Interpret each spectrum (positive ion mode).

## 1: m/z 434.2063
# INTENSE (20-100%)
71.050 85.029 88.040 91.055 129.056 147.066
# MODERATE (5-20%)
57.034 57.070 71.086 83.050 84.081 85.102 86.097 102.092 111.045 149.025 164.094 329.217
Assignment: Ion formula C19H32NO10+; adduct and structure open. Retention 235 s.
Peaks: 164.094: C6H14NO4+; 149.025: C8H5O3+; 147.066: C6H11O4+; 129.056: C6H9O3+; 111.045: C6H7O2+; 91.055: C7H7+; 85.102: C6H13+; 85.029: C4H5O2+; 83.050: C5H7O+; 71.086: C5H11+; 71.050: C4H7O+; 57.070: C4H9+; 57.034: C3H5O+

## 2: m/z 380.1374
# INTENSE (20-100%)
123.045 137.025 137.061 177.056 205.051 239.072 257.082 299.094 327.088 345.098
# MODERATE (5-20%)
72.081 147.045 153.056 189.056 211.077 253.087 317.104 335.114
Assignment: Likely formula C18H18O8 ([M+NH4]+, ion C18H22NO8+). Retention 236 s.
Ranked candidates for C18H18O8 [M+NH4]+: 2,3-bis[(3,4-dihydroxyphenyl)methyl]butanedioic acid, O=C(O)C(Cc1ccc(O)c(O)c1)C(Cc1ccc(O)c(O)c1)C(=O)O: 0.23; 2,2-bis[(3,4-dihydroxyphenyl)methyl]butanedioic acid, O=C(O)CC(Cc1ccc(O)c(O)c1)(Cc1ccc(O)c(O)c1)C(=O)O: 0.04; not listed: 0.73
Peaks: 345.098: C18H17O7+ (H2O + NH3 lost); 335.114: C17H19O7+ (CH3NO lost); 327.088: C18H15O6+ (2 H2O + NH3 lost); 317.104: C17H17O6+ (CH5NO2 lost); 299.094: C17H15O5+ (CH7NO3 lost); 257.082: C15H13O4+; 253.087: C16H13O3+; 239.072: C15H11O3+; 211.077: C14H11O2+; 205.051: C11H9O4+; 189.056: C11H9O3+; 177.056: C10H9O3+; 153.056: C8H9O3+; 147.045: C9H7O2+; 137.061: C8H9O2+; 137.025: C7H5O3+; 123.045: C7H7O2+

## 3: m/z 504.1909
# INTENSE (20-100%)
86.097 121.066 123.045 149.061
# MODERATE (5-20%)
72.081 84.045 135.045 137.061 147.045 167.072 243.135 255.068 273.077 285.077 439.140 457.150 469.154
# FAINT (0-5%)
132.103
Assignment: Ion formula C25H30NO10+; adduct and structure open. Retention 237 s.
Peaks: 469.154: C25H25O9+ (H2O + NH3 lost); 285.077: C16H13O5+; 273.077: C15H13O5+; 255.068: C15H11O4+; 167.072: C9H11O3+; 149.061: C9H9O2+; 147.045: C9H7O2+; 137.061: C8H9O2+; 135.045: C8H7O2+; 123.045: C7H7O2+; 121.066: C8H9O+

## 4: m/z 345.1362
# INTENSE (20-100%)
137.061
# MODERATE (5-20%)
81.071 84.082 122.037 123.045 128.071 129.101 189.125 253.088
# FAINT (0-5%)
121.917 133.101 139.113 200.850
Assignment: Ion formula C19H21O6+; adduct and structure open. Retention 241 s.
Ranked candidates for C19H20O6 [M+H]+: COc1ccc(CC2COc3c(C)c(O)c(C)c(O)c3C2=O)cc1O: 0.08; COc1cc(CC2COc3c(C)c(O)c(C)c(O)c3C2=O)ccc1O: 0.07; COc1cc(CC2COc3c(ccc(OC)c3OC)C2=O)ccc1O: 0.03; not listed: 0.82
Peaks: 253.088: C16H13O3+ (C3H8O3 lost); 139.113: C9H15O+; 137.061: C8H9O2+; 123.045: C7H7O2+; 122.037: C7H6O2+•; 81.071: C6H9+

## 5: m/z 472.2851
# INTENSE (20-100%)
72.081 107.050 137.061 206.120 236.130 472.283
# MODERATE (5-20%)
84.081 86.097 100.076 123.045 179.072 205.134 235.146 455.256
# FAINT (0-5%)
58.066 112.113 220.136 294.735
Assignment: Likely formula C26H37N3O5 ([M+H]+, ion C26H38N3O5+). Likely class: Phenols. Retention 242 s.
Ranked candidates for C26H37N3O5 [M+H]+: COc1cc(CCC(=O)NCCCN(CCCCN)C(=O)CCc2ccc(O)cc2)ccc1O (in silico): 0.12; COc1cc(CCC(=O)N(CCCCN)CCCNC(=O)CCc2ccc(O)cc2)ccc1O (in silico): 0.05; not listed: 0.83
Peaks: 472.283: C26H38N3O5+ precursor; 455.256: C26H35N2O5+ (NH3 lost); 236.130: C13H18NO3+; 235.146: C13H19N2O2+; 220.136: C13H18NO2+; 206.120: C12H16NO2+; 205.134: C12H17N2O+; 179.072: C10H11O3+; 137.061: C8H9O2+; 123.045: C7H7O2+; 112.113: C7H14N+; 107.050: C7H7O+; 100.076: C5H10NO+; 86.097: C5H12N+; 84.081: C5H10N+; 72.081: C4H10N+; 58.066: C3H8N+

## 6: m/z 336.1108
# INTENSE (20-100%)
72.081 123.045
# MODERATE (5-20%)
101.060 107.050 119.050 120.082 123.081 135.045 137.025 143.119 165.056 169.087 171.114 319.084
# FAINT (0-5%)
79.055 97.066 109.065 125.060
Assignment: Ion formula C16H18NO7+; adduct and structure open. Retention 242 s.
Peaks: 319.084: C16H15O7+ (NH3 lost); 169.087: C9H13O3+; 165.056: C9H9O3+; 137.025: C7H5O3+; 135.045: C8H7O2+; 125.060: C7H9O2+; 123.081: C8H11O+; 123.045: C7H7O2+; 119.050: C8H7O+; 109.065: C7H9O+; 107.050: C7H7O+; 101.060: C5H9O2+; 79.055: C6H7+

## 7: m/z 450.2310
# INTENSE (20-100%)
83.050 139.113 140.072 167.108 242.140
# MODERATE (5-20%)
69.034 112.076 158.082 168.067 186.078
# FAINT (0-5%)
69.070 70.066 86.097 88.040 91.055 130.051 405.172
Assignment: Ion C27H32NO5+; neutral C27H31NO5, RDBE 13; structure open. Retention 248 s.
Peaks: 242.140: C12H20NO4+; 186.078: C8H12NO4+; 168.067: C8H10NO3+; 167.108: C10H15O2+; 158.082: C7H12NO3+; 140.072: C7H10NO2+; 139.113: C9H15O+; 130.051: C5H8NO3+; 112.076: C6H10NO+; 83.050: C5H7O+; 69.034: C4H5O+

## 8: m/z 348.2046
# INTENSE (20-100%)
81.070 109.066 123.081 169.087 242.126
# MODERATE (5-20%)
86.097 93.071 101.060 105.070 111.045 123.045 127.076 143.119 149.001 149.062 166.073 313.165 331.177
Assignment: Ion formula C16H30NO7+; adduct and structure open. Retention 254 s.
Peaks: 331.177: C16H27O7+ (NH3 lost); 242.126: C8H20NO7+; 169.087: C9H13O3+; 127.076: C7H11O2+; 123.081: C8H11O+; 123.045: C7H7O2+; 111.045: C6H7O2+; 109.066: C7H9O+; 105.070: C8H9+; 101.060: C5H9O2+; 93.071: C7H9+; 81.070: C6H9+

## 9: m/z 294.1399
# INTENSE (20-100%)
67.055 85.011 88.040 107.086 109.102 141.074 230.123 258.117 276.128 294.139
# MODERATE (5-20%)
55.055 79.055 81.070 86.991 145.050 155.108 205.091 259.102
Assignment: Likely formula C12H23NO5S ([M+H]+, ion C12H24NO5S+). Retention 259 s.
Peaks: 294.139: C12H24NO5S+ precursor; 276.128: C12H22NO4S+ (H2O lost); 259.102: C12H19O4S+ (H2O + NH3 lost); 258.117: C12H20NO3S+ (2 H2O lost); 230.123: C11H20NO2S+ (CH2O2 + H2O lost); 205.091: C9H17O3S+ (C3H7NO2 lost); 155.108: C9H15O2+; 145.050: C6H9O4+; 141.074: C8H13S+; 109.102: C8H13+; 107.086: C8H11+; 88.040: C3H6NO2+; 86.991: C3H3OS+; 85.011: C4H5S+; 81.070: C6H9+; 79.055: C6H7+; 67.055: C5H7+; 55.055: C4H7+

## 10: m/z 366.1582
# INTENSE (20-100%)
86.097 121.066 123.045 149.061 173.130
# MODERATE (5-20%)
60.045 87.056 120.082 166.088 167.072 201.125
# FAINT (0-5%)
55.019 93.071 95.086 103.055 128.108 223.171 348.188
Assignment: Ion formula C18H24NO7+; adduct and structure open. Retention 263 s.
Peaks: 167.072: C9H11O3+; 166.088: C9H12NO2+; 149.061: C9H9O2+; 123.045: C7H7O2+; 121.066: C8H9O+

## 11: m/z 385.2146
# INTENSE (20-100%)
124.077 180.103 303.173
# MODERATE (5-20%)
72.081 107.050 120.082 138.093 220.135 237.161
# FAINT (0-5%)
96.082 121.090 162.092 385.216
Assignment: Ion formula C22H29N2O4+; adduct and structure open. Retention 272 s.
Peaks: 385.216: C22H29N2O4+ precursor; 303.173: C17H23N2O3+ (C5H6O lost); 237.161: C13H21N2O2+; 220.135: C13H18NO2+; 180.103: C10H14NO2+; 138.093: C8H12NO+; 124.077: C7H10NO+; 120.082: C8H10N+; 107.050: C7H7O+; 96.082: C6H10N+; 72.081: C4H10N+

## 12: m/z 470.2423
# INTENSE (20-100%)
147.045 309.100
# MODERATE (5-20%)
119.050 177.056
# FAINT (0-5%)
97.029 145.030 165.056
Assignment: Likely formula C23H32O9 ([M+NH4]+, ion C23H36NO9+). Likely class: Fatty Acyls. Retention 274 s.
Peaks: 309.100: C15H17O7+; 177.056: C10H9O3+; 147.045: C9H7O2+; 119.050: C8H7O+; 97.029: C5H5O2+

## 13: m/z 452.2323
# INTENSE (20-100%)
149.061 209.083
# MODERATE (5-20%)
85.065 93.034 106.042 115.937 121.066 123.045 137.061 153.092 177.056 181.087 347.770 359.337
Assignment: Likely formula C23H30O8 ([M+NH4]+, ion C23H34NO8+). Retention 274 s.
Ranked candidates for C23H30O8 [M+NH4]+: Myristicanol A, COc1cc(C(O)C(C)Oc2c(OC)cc(C=CCO)cc2OC)cc(OC)c1OC: 0.15; COc1cc(C(OC)C(C)Oc2c(OC)cc(C=CCO)cc2OC)cc(OC)c1O (in silico): 0.08; not listed: 0.77
Peaks: 209.083: C11H13O4+; 181.087: C10H13O3+; 177.056: C10H9O3+; 153.092: C9H13O2+; 149.061: C9H9O2+; 137.061: C8H9O2+; 123.045: C7H7O2+; 121.066: C8H9O+; 106.042: C7H6O+•; 93.034: C6H5O+; 85.065: C5H9O+

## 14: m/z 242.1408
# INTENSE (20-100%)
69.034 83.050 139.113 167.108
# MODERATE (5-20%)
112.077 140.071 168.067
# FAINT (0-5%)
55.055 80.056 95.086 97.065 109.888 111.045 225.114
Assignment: Ion formula C12H20NO4+; adduct and structure open. Likely class: Carboxylic acids and derivatives. Retention 276 s.
Peaks: 168.067: C8H10NO3+ (C4H10O lost); 167.108: C10H15O2+ (C2H5NO2 lost); 140.071: C7H10NO2+; 139.113: C9H15O+; 112.077: C6H10NO+; 83.050: C5H7O+; 69.034: C4H5O+; 55.055: C4H7+

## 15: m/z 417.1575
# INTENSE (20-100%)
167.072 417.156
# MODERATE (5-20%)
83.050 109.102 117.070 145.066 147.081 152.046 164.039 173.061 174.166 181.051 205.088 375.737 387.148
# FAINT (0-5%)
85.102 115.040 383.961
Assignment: Ion formula C22H25O8+; adduct and structure open. Retention 284 s.
Ranked candidates for C22H26O9 [M+H-H2O]+: Ciwujiatone, COc1cc(C(=O)C2COC(c3cc(OC)c(O)c(OC)c3)C2CO)cc(OC)c1O: 0.34; not listed: 0.66
Peaks: 417.156: C22H25O8+ precursor; 387.148: C21H23O7+ (CH2O lost); 205.088: C12H13O3+; 181.051: C9H9O4+; 173.061: C11H9O2+; 167.072: C9H11O3+; 147.081: C10H11O+; 145.066: C10H9O+; 117.070: C9H9+; 115.040: C5H7O3+; 109.102: C8H13+; 85.102: C6H13+; 83.050: C5H7O+

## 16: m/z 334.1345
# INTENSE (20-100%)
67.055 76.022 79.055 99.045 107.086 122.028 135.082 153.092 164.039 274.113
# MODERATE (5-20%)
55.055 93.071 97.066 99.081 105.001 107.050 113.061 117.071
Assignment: Likely formula C14H23NO6S ([M+H]+, ion C14H24NO6S+). Likely class: Carboxylic acids and derivatives. Retention 309 s.
Ranked candidates for C14H23NO6S [M+H]+: CC(=O)NC(CSC1CC(=O)OC1CCCCCO)C(=O)O: 0.08; CCCCC(O)C1OC(=O)CC1SCC(NC(C)=O)C(=O)O (in silico): 0.03; not listed: 0.89
Peaks: 274.113: C12H20NO4S+ (C2H4O2 lost); 164.039: C5H10NO3S+; 153.092: C9H13O2+; 135.082: C9H11O+; 122.028: C3H8NO2S+; 117.071: C9H9+; 113.061: C6H9O2+; 107.086: C8H11+; 107.050: C7H7O+; 105.001: C3H5O2S+; 99.081: C6H11O+; 99.045: C5H7O2+; 97.066: C6H9O+; 93.071: C7H9+; 79.055: C6H7+; 76.022: C2H6NS+; 67.055: C5H7+; 55.055: C4H7+

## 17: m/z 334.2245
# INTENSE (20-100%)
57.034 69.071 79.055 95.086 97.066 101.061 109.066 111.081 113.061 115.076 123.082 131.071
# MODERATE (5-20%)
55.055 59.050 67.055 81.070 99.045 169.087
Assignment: Likely formula C16H28O6 ([M+NH4]+, ion C16H32NO6+). Retention 326 s.
Peaks: 169.087: C9H13O3+; 131.071: C6H11O3+; 123.082: C8H11O+; 115.076: C6H11O2+; 113.061: C6H9O2+; 111.081: C7H11O+; 109.066: C7H9O+; 101.061: C5H9O2+; 99.045: C5H7O2+; 97.066: C6H9O+; 95.086: C7H11+; 81.070: C6H9+; 79.055: C6H7+; 69.071: C5H9+; 67.055: C5H7+; 59.050: C3H7O+; 57.034: C3H5O+; 55.055: C4H7+

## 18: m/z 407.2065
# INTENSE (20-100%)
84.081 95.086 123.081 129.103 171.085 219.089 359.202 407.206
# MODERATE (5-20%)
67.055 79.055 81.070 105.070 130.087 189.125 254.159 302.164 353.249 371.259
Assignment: Likely formula C18H34N2O4S2 ([M+H]+, ion C18H35N2O4S2+). Retention 328 s.
Ranked candidates for C18H34N2O4S2 [M+H]+: CSCCC(CCCCC(=O)NCCCCC(NC(C)=O)C(=O)O)SC (in silico): 0.12; not listed: 0.88
Peaks: 407.206: C18H35N2O4S2+ precursor; 359.202: C17H31N2O4S+ (CH4S lost); 302.164: C15H28NOS2+; 254.159: C14H24NOS+; 219.089: C10H19OS2+; 189.125: C8H17N2O3+; 171.085: C9H15OS+; 130.087: C6H12NO2+; 129.103: C6H13N2O+; 123.081: C8H11O+; 105.070: C8H9+; 95.086: C7H11+; 84.081: C5H10N+; 81.070: C6H9+; 79.055: C6H7+; 67.055: C5H7+

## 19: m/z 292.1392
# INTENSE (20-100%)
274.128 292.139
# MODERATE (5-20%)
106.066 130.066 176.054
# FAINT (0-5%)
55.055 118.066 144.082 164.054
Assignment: Likely formula C16H21NO2S ([M+H]+, ion C16H22NO2S+). Retention 380 s.
Peaks: 292.139: C16H22NO2S+ precursor; 274.128: C16H20NOS+ (H2O lost); 176.054: C10H10NS+; 164.054: C9H10NS+; 144.082: C10H10N+; 130.066: C9H8N+; 118.066: C8H8N+; 106.066: C7H8N+; 55.055: C4H7+

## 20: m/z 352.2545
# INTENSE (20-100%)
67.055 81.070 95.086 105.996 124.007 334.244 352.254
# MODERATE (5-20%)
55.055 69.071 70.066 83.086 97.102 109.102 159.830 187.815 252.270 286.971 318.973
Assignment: Likely formula C17H37NO4S ([M+H]+, ion C17H38NO4S+). Likely class: Organic sulfonic acids and derivatives. Retention 424 s.
Ranked candidates for C17H37NO4S [M+H]+: Capnine, CC(C)CCCCCCCCCCCC(O)C(N)CS(=O)(=O)O: 0.30; CCCCCCCCCCCCCCC(O)C(N)CS(=O)(=O)O (in silico): 0.08; not listed: 0.62
Peaks: 352.254: C17H38NO4S+ precursor; 334.244: C17H36NO3S+ (H2O lost); 252.270: C17H34N+ (H4O4S lost); 124.007: C2H6NO3S+; 109.102: C8H13+; 105.996: C2H4NO2S+; 97.102: C7H13+; 95.086: C7H11+; 83.086: C6H11+; 81.070: C6H9+; 70.066: C4H8N+; 69.071: C5H9+; 67.055: C5H7+; 55.055: C4H7+

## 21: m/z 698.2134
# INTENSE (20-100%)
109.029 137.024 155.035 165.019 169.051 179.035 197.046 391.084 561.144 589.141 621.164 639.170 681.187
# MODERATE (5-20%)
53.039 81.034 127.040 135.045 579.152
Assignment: Likely formula C34H32O15 ([M+NH4]+, ion C34H36NO15+). Likely class: Benzopyrans. Retention 447 s.
Ranked candidates for C34H32O15 [M+NH4]+: COC(=O)C12Oc3c(c(O)cc(C)c3-c3ccc4c(c3O)C(O)=C3C(=O)CC(C)C(O)C3(C(=O)OC)O4)C(O)=C1C(=O)CCC2OC(C)=O: 0.06; COC(=O)C12Oc3cc(C)c(-c4ccc(O)c5c4OC4(C(=O)OC)C(C(=O)CC(C)C4OC(C)=O)C5=O)c(O)c3C(=O)C1C(=O)CCC2O: 0.06; not listed: 0.88
Peaks: 681.187: C34H33O15+ (NH3 lost); 621.164: C32H29O13+ (C2H7NO2 lost); 589.141: C31H25O12+; 579.152: C30H27O12+; 561.144: C30H25O11+; 391.084: C22H15O7+; 197.046: C9H9O5+; 179.035: C9H7O4+; 169.051: C8H9O4+; 165.019: C8H5O4+; 155.035: C7H7O4+; 137.024: C7H5O3+; 135.045: C8H7O2+; 127.040: C6H7O3+; 109.029: C6H5O2+; 81.034: C5H5O+; 53.039: C4H5+

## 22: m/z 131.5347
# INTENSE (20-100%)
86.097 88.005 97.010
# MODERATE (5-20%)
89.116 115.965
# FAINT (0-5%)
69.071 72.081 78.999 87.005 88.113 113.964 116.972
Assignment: No confident match or formula. Retention 456 s.

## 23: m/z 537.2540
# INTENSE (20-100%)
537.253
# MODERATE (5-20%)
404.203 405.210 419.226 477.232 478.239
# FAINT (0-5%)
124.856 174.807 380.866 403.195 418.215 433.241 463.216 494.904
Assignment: Likely formula C32H32N4O4 ([M+H]+, ion C32H33N4O4+). Likely class: Tetrapyrroles and derivatives. Retention 478 s.
Ranked candidates for C32H32N4O4 [M+H]+: C=Cc1c(C)c2cc3cc(C)c(cc4nc(cc5nc(cc1[nH]2)C(C)=C5CCC(=O)O)C(CCC(=O)O)=C4C)[nH]3: 0.26; CCC1=C(C)C2=CC3=NC(=CC4=NC(=CC5=NC(=CC1=N2)C(C)=C5)C(C)=C4CCC(=O)O)C(CCC(=O)O)=C3C: 0.12; C=Cc1c(C)c2cc3nc(cc4[nH]c(cc5nc(cc1[nH]2)C(C)=C5CC)c(C)c4C(=O)O)C(CCC(=O)O)=C3C: 0.03; not listed: 0.59
Peaks: 537.253: C32H33N4O4+ precursor; 477.232: C30H29N4O2+ (C2H4O2 lost); 463.216: C29H27N4O2+ (C3H6O2 lost); 418.215: C25H28N3O3+; 404.203: C29H26NO+

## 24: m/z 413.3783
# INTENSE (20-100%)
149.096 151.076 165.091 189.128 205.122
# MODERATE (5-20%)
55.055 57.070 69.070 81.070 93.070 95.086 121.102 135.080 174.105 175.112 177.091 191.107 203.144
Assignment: Ion formula C29H49O+; adduct and structure open. Retention 515 s.
Ranked candidates: alpha-Tocopherol, Cc1c(C)c2c(c(C)c1O)CCC(C)(CCCC(C)CCCC(C)CCCC(C)C)O2 as [M+H-H2O]+: 0.30; 2-hexadecyl-2,5,7,8-tetramethyl-3,4-dihydrochromen-6-ol, CCCCCCCCCCCCCCCCC1(C)CCc2c(C)c(O)c(C)c(C)c2O1 as [M+H-H2O]+: 0.06; 2,5,7,8-tetramethyl-2-(4,8,12-trimethyltridecyl)chromene, Cc1cc(C)c2c(c1C)OC(C)(CCCC(C)CCCC(C)CCCC(C)C)C=C2 as [M+H]+ (in silico): 0.05; CCC(CCCC(C)CCCC(C)C)CCC1(C)CCc2c(C)c(O)c(C)c(C)c2O1 as [M+H-H2O]+: 0.05; not listed: 0.54
Peaks: 203.144: C14H19O+; 189.128: C13H17O+; 175.112: C12H15O+; 174.105: C12H14O+•; 149.096: C10H13O+; 121.102: C9H13+; 95.086: C7H11+; 93.070: C7H9+; 81.070: C6H9+; 69.070: C5H9+; 57.070: C4H9+; 55.055: C4H7+

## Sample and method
Sample origin: Mus musculus
Mass spectrometer: Q Exactive
Study: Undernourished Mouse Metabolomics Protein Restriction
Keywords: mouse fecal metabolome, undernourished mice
